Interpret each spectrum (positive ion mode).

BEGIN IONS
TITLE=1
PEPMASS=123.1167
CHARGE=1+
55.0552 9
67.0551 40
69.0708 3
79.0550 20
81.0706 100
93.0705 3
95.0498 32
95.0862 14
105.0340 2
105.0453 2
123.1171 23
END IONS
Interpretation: The ion is C9H15+. RT = 632 s.
Peaks: 55.0552 C4H7+; 67.0551 C5H7+; 79.0550 C6H7+; 81.0706 C6H9+; 95.0862 C7H11+; 123.1171 C9H15+ (precursor)

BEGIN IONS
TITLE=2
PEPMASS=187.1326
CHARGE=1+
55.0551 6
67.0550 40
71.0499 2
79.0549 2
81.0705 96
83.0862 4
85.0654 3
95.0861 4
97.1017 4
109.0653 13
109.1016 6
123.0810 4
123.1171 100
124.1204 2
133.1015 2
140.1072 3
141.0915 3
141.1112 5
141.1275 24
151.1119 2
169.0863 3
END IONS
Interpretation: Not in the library, but it fragments like 3-hydroxy-8-undecenoic acid (CCC=CCCCCC(O)CC(=O)O) offset by -14.0157 = -CH2. So [M+H]+ of C10H18O3. Reads as one CH2 fewer (demethylated form or lower homolog). The scaffold is a hypothesis. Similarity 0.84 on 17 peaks. RT = 632 s.
Peaks: 55.0551 C4H7+; 67.0550 C5H7+; 71.0499 C4H7O+; 79.0549 C6H7+; 81.0705 C6H9+; 83.0862 C6H11+; 85.0654 C5H9O+; 95.0861 C7H11+; 97.1017 C7H13+; 109.0653 C7H9O+; 109.1016 C8H13+; 123.0810 C8H11O+; 123.1171 C9H15+; 133.1015 C10H13+; 141.1275 C9H17O+; 151.1119 C10H15O+

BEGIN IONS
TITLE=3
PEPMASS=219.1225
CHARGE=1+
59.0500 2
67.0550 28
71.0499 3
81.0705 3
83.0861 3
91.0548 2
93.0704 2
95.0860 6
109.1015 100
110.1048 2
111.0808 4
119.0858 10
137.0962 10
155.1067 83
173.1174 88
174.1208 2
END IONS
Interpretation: C10H19O5+; most likely C10H18O5 as [M+H]+. No structure assigned. RT = 633 s.
Ranked candidates for C10H18O5 [M+H]+: 44% 2-Hydroxydecanedioic acid, O=C(O)CCCCCCCC(O)C(=O)O; 56% other
Peaks: 67.0550 C5H7+; 95.0860 C7H11+; 109.1015 C8H13+; 119.0858 C9H11+; 137.0962 C9H13O+; 155.1067 C9H15O2+; 173.1174 C9H17O3+

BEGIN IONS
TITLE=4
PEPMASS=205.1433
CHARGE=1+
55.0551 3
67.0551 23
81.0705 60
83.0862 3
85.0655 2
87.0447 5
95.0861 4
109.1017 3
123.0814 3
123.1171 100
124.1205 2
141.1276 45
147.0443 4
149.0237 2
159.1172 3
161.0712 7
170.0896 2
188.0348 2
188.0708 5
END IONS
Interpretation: C10H21O4+; most likely C10H20O4 as [M+H]+. No structure assigned. RT = 633 s.
Ranked candidates for C10H20O4 [M+H]+: 16% 2,10-dihydroxydecanoic acid, O=C(O)C(O)CCCCCCCCO; 84% other
Peaks: 67.0551 C5H7+; 81.0705 C6H9+; 87.0447 C4H7O2+; 123.1171 C9H15+; 141.1276 C9H17O+

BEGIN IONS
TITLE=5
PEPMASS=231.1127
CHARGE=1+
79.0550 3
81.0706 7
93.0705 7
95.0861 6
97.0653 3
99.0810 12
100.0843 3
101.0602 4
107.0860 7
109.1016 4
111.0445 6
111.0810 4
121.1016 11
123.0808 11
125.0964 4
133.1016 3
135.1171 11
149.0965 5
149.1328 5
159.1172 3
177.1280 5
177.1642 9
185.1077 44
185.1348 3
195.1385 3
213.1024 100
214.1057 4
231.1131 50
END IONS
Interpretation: C13H15N2O2+; most likely C13H14N2O2 as [M+H]+. No structure assigned. RT = 634 s.
Peaks: 81.0706 C6H9+; 93.0705 C7H9+; 95.0861 C7H11+; 99.0810 C6H11O+; 107.0860 C8H11+; 111.0445 C6H7O2+; 111.0810 C7H11O+; 121.1016 C9H13+; 123.0808 C8H11O+; 135.1171 C10H15+; 149.0965 C10H13O+; 185.1077 C12H13N2+; 213.1024 C13H13N2O+; 231.1131 C13H15N2O2+ (precursor)

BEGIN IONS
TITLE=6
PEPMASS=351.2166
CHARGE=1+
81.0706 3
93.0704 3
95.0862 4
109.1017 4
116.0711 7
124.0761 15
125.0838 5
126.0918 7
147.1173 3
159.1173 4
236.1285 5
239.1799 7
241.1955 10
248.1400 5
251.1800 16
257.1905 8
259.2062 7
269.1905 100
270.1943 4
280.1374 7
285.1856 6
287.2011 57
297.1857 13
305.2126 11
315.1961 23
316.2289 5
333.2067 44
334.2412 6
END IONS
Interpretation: C20H31O5+; most likely C20H30O5 as [M+H]+. No structure assigned. Likely class: Prenol lipids. RT = 634 s.
Peaks: 95.0862 C7H11+; 239.1799 C18H23+; 241.1955 C18H25+; 251.1800 C19H23+; 257.1905 C18H25O+; 259.2062 C18H27O+; 269.1905 C19H25O+; 285.1856 C19H25O2+; 287.2011 C19H27O2+; 297.1857 C20H25O2+; 305.2126 C19H29O3+; 315.1961 C20H27O3+; 333.2067 C20H29O4+

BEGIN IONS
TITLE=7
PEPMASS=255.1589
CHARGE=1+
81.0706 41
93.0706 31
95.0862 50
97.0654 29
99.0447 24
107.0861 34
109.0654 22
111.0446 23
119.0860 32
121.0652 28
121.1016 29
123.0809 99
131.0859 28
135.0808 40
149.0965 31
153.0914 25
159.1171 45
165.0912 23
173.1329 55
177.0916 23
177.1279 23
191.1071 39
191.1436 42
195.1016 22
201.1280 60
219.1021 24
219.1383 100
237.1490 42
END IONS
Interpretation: C14H23O4+; most likely C14H22O4 as [M+H]+. No structure assigned. RT = 635 s.
Peaks: 81.0706 C6H9+; 93.0706 C7H9+; 95.0862 C7H11+; 97.0654 C6H9O+; 99.0447 C5H7O2+; 107.0861 C8H11+; 109.0654 C7H9O+; 111.0446 C6H7O2+; 119.0860 C9H11+; 121.0652 C8H9O+; 121.1016 C9H13+; 123.0809 C8H11O+; 131.0859 C10H11+; 135.0808 C9H11O+; 149.0965 C10H13O+; 153.0914 C9H13O2+; 159.1171 C12H15+; 165.0912 C10H13O2+; 173.1329 C13H17+; 177.0916 C11H13O2+; 177.1279 C12H17O+; 191.1071 C12H15O2+; 191.1436 C13H19O+; 195.1016 C11H15O3+; 201.1280 C14H17O+; 219.1383 C14H19O2+; 237.1490 C14H21O3+

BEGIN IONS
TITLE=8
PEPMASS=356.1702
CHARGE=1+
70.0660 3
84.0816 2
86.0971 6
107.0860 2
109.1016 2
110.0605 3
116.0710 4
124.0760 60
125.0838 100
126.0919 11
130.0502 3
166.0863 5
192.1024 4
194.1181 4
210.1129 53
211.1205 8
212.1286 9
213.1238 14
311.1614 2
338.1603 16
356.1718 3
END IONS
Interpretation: The ion is C17H26NO7+. RT = 635 s.
Peaks: 86.0971 C5H12N+; 124.0760 C7H10NO+; 126.0919 C7H12NO+; 166.0863 C9H12NO2+; 192.1024 C11H14NO2+; 194.1181 C11H16NO2+; 210.1129 C11H16NO3+; 212.1286 C11H18NO3+; 338.1603 C17H24NO6+; 356.1718 C17H26NO7+ (precursor)

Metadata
Species: Mus musculus
Mass spectrometer: Q-Exactive
Study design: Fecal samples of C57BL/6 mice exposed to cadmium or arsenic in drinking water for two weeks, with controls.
Time: 2 weeks exposure
Medium: drinking water
Strain: C57BL/6
Method: nanoLC Q-Exactive positive DDA
Material: feces
Data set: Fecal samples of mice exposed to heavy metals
